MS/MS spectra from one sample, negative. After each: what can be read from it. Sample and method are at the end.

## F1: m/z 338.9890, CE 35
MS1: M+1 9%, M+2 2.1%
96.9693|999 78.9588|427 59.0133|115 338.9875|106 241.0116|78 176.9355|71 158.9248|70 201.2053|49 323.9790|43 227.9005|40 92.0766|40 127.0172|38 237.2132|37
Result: Ion C6H13O12P2-, likely [M-H]- of C6H14O12P2; structure open. Observed at 7.0 min.
Ranked candidates for C6H14O12P2 [M-H]-: Fosfructose, O=P(O)(O)OCC1OC(O)(COP(=O)(O)O)C(O)C1O, p=0.30 | 1,6-di-O-phosphono-fructose, O=C(COP(=O)(O)O)C(O)C(O)C(O)COP(=O)(O)O, p=0.14 | Fructose 2,6-bisphosphate, O=P(O)(O)OCC1OC(CO)(OP(=O)(O)O)C(O)C1O, p=0.13 | something else, p=0.43

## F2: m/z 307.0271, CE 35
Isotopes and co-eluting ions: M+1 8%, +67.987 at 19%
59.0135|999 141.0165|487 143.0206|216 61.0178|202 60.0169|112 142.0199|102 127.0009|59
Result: No confident match or formula. Observed at 7.3 min.

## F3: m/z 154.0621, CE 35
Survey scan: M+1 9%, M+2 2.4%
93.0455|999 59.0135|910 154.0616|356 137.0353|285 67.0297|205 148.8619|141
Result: Ion formula C6H8N3O2-; adduct and structure open. Observed at 6.9 min.

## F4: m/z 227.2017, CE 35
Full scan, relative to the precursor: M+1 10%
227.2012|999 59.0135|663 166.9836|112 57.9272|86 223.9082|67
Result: Ion formula C14H27O2-; adduct and structure open. Observed at 7.1 min.

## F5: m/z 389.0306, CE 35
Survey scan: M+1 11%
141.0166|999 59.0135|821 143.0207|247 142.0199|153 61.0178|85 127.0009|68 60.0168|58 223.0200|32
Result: No confident match or formula. Observed at 7.4 min.

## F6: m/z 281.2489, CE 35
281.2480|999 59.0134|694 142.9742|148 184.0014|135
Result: Ion formula C18H33O2-; adduct and structure open. Observed at 7.1 min.
Ranked candidates for C18H34O2 [M-H]-: 11E-Hexadecenyl acetate, CCCCC=CCCCCCCCCCCOC(C)=O, p=0.09 | 7-Hexadecenyl acetate, CCCCCCCCC=CCCCCCCOC(C)=O, p=0.06 | 9E-hexadecenyl acetate, CCCCCCC=CCCCCCCCCOC(C)=O, p=0.03 | something else, p=0.82

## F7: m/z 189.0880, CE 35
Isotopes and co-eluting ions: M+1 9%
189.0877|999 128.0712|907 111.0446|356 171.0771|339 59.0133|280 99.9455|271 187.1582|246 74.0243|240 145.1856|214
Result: Ion C7H13N2O4-, likely [M-H]- of C7H14N2O4; structure open. Observed at 7.0 min.
Ranked candidates for C7H14N2O4 [M-H]-: 2,6-diaminopimelic acid, NC(CCCC(N)C(=O)O)C(=O)O, p=0.42 | 2,5-diamino-3-methylhexanedioic acid, CC(CC(N)C(=O)O)C(N)C(=O)O, p=0.19 | 2,5-diaminoheptanedioic acid, NC(CCC(N)C(=O)O)CC(=O)O, p=0.07 | 2,4-diaminoheptanedioic acid, NC(CCC(=O)O)CC(N)C(=O)O, p=0.03 | something else, p=0.29

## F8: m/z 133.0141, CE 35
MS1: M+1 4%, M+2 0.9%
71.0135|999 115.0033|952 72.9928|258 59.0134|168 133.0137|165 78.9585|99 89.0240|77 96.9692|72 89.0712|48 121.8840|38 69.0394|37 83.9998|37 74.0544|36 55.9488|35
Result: Ion formula C4H5O5-; adduct and structure open. Observed at 6.9 min.

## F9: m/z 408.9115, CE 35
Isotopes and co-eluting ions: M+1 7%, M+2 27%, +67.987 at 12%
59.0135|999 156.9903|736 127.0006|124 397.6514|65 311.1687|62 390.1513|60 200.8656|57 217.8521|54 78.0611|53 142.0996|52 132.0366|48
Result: Unassigned. Observed at 7.2 min.

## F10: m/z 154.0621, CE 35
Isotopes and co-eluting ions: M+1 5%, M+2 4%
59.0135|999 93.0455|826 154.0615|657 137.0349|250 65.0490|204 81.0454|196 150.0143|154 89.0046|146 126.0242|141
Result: Ion formula C6H8N3O2-; adduct and structure open. Observed at 7.0 min.

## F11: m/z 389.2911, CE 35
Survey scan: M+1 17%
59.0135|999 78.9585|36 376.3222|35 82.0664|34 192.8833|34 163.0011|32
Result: Ion formula C21H41O6-; adduct and structure open. Observed at 7.0 min.

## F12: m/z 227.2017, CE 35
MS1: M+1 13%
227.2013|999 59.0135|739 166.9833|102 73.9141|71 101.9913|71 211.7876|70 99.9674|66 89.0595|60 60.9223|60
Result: Ion formula C14H27O2-; adduct and structure open. Observed at 7.0 min.

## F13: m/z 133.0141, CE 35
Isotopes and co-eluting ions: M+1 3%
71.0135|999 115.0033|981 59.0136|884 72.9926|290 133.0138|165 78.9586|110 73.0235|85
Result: Ion formula C4H5O5-; adduct and structure open. Observed at 7.0 min.

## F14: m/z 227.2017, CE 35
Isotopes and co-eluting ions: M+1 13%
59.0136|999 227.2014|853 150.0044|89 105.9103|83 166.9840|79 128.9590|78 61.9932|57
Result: Ion formula C14H27O2-; adduct and structure open. Observed at 7.1 min.

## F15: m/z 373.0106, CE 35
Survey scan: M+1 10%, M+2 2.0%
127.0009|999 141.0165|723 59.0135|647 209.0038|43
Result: No annotation. Observed at 7.3 min.

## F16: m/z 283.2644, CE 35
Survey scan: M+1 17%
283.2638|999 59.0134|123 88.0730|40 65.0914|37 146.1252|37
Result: Ion formula C18H35O2-; adduct and structure open. Observed at 7.2 min.
Ranked candidates for C18H36O2 [M-H]-: Palmityl acetate, CCCCCCCCCCCCCCCCOC(C)=O, p=0.25 | something else, p=0.75

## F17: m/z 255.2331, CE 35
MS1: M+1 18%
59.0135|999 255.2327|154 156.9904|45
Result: Ion C16H31O2-, likely [M-H]- of C16H32O2; structure open. Observed at 7.0 min.
Ranked candidates for C16H32O2 [M-H]-: Palmitic acid, CCCCCCCCCCCCCCCC(=O)O, p=0.30 | Tetradecyl acetate, CCCCCCCCCCCCCCOC(C)=O, p=0.07 | something else, p=0.63

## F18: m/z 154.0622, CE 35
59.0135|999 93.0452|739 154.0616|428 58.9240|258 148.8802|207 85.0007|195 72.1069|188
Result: Ion formula C6H8N3O2-; adduct and structure open. Observed at 7.1 min.

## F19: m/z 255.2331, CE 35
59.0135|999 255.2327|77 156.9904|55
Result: Ion C16H31O2-, likely [M-H]- of C16H32O2; structure open. Observed at 7.2 min.
Ranked candidates for C16H32O2 [M-H]-: Palmitic acid, CCCCCCCCCCCCCCCC(=O)O, p=0.30 | Tetradecyl acetate, CCCCCCCCCCCCCCOC(C)=O, p=0.07 | something else, p=0.63

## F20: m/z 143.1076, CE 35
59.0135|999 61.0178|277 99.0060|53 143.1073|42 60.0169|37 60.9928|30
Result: Ion C8H15O2-, likely [M-H]- of C8H16O2; structure open. Observed at 7.2 min.
Ranked candidates for C8H16O2 [M-H]-: Hexyl acetate, CCCCCCOC(C)=O, p=0.26 | something else, p=0.74

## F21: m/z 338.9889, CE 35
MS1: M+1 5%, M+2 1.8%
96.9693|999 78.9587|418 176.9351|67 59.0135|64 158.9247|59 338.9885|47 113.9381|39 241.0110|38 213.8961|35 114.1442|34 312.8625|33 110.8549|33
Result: Ion C6H13O12P2-, likely [M-H]- of C6H14O12P2; structure open. Observed at 6.9 min.
Ranked candidates for C6H14O12P2 [M-H]-: Fosfructose, O=P(O)(O)OCC1OC(O)(COP(=O)(O)O)C(O)C1O, p=0.30 | 1,6-di-O-phosphono-fructose, O=C(COP(=O)(O)O)C(O)C(O)C(O)COP(=O)(O)O, p=0.14 | Fructose 2,6-bisphosphate, O=P(O)(O)OCC1OC(CO)(OP(=O)(O)O)C(O)C1O, p=0.13 | something else, p=0.43

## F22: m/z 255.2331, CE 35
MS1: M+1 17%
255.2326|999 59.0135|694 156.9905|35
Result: Ion C16H31O2-, likely [M-H]- of C16H32O2; structure open. Observed at 6.9 min.
Ranked candidates for C16H32O2 [M-H]-: Palmitic acid, CCCCCCCCCCCCCCCC(=O)O, p=0.30 | Tetradecyl acetate, CCCCCCCCCCCCCCOC(C)=O, p=0.07 | something else, p=0.63

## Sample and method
Species: Vibrio cholerae
MS platform: Thermo Fusion Orbitrap
Study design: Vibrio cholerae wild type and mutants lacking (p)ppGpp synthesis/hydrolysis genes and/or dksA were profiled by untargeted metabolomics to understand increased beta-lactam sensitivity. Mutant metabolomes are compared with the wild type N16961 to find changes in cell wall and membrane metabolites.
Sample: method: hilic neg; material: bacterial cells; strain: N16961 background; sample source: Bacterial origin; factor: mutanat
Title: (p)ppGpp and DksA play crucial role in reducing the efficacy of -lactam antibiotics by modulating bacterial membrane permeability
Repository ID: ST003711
